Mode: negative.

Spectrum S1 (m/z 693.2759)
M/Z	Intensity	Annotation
117.0345	6	C8H5O-
134.0373	92
135.0413	3
149.0606	7	C9H9O2-
160.0164	11
175.0397	13
193.0503	100
194.0536	5
205.1228	3
693.2754	22	C37H35F2N8O4- precursor
Result: C37H35F2N8O4- fits the precursor and fragments; [M-H]- of C37H36F2N8O4. Structure not assigned. Energy setting: 27.5.

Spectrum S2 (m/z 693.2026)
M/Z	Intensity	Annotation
67.0189	4
93.0345	29	C6H5O-
111.0452	5	C6H7O2-
119.0501	12	C8H7O-
155.0347	4
163.0398	17
173.0452	100	C7H9O5-
174.0488	4
191.0558	31
337.0923	36	C18H11F2N4O-
Result: Ion C35H27F2N8O6-; neutral C35H28F2N8O6, RDBE 25; structure open. Energy setting: 27.5.

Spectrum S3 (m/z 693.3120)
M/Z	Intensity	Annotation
71.0137	5	C3H3O2-
133.0294	20	C8H5O2-
134.0374	11	C3H5FN3O2-
135.0451	100	C8H7O2-
136.0483	5
161.0242	46
163.0400	4	C9H7O3-
179.0347	55
193.0502	4
693.3118	77	C35H40F3N8O4- precursor
Result: C35H40F3N8O4- fits the precursor and fragments; [M-H]- of C35H41F3N8O4. Structure not assigned. Energy setting: 27.5.

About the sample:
Species named by the depositors: Osmanthus fragrans
Acquired on: Q Exactive
Title: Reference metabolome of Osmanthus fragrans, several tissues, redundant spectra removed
